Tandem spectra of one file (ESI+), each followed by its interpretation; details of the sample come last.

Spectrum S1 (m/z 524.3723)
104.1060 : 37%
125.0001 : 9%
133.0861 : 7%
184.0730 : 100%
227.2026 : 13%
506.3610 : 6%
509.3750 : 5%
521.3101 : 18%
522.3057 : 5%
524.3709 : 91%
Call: LPC 18:0, C26H54NO7P, [M+H]+; lysophosphatidylcholine by its class-specific fragments. Retention time: 6.5 min.
Fragment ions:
104.1060: C5H14NO+
125.0001: C2H6O4P+
184.0730: C5H15NO4P+
506.3610: C26H53NO6P+ (H2O lost)
524.3709: C26H55NO7P+ (precursor)

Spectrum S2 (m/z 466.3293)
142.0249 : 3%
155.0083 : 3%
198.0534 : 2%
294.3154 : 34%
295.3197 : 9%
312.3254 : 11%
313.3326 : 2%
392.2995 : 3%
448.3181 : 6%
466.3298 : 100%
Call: Likely formula C23H48NO6P ([M+H]+, ion C23H49NO6P+). Class: Glycerophospholipids. Estimated probability 0.95. Retention time: 6.6 min.
Chance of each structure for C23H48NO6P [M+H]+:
CCCCCCCCC=CCCCCCCCCNCCOP(=O)(O)OCC(O)CO (in silico) (9%)
other (91%)
Fragment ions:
294.3154: C20H40N+
312.3254: C20H42NO+
448.3181: C23H47NO5P+ (H2O lost)
466.3298: C23H49NO6P+ (precursor)

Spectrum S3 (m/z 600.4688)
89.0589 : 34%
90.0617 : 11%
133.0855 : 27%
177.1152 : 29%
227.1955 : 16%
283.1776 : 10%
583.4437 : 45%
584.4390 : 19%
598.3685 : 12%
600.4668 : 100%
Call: Ion formula C30H66NO10+; adduct and structure open. Class: Organooxygen compounds. Estimated probability 1.00. Retention time: 6.6 min.
Fragment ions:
89.0589: C4H9O2+
133.0855: C6H13O3+
177.1152: C11H15NO+•
283.1776: C15H25NO4+•
583.4437: C30H63O10+ (NH3 lost)
584.4390: C29H62NO10+ (CH4 lost)
600.4668: C30H66NO10+ (precursor)

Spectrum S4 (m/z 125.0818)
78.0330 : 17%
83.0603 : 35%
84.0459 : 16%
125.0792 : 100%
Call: Likely formula C5H8N4 ([M+H]+, ion C5H9N4+). Estimated probability 0.93. Retention time: 7.2 min.
Fragment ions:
83.0603: C4H7N2+ (CH2N2 lost)

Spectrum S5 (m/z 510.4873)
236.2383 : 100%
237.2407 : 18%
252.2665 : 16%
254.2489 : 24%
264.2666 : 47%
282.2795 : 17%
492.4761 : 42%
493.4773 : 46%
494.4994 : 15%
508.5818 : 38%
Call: Lipid: Cer 32:1;O2 (C32H63NO3, [M+H]+). Retention time: 9.3 min.
Fragment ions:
252.2665: C17H34N+
254.2489: C16H32NO+
264.2666: C18H34N+
282.2795: C18H36NO+
492.4761: C32H62NO2+ (H2O lost)

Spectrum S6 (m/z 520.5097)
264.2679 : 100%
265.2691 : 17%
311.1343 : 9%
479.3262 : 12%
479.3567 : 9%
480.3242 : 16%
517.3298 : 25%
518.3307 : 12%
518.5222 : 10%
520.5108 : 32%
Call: Ion formula C34H66NO2+; adduct and structure open. Class: Sphingolipids. Estimated probability 0.99. Retention time: 9.9 min.
Fragment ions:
264.2679: C18H34N+
520.5108: C34H66NO2+ (precursor)

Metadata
Organism or sample type: Homo sapiens
MS platform: maXis impact HD
Run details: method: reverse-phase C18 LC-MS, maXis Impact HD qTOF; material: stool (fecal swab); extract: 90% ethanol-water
Data set: American Gut Phase 1 - Metabolomics
MassIVE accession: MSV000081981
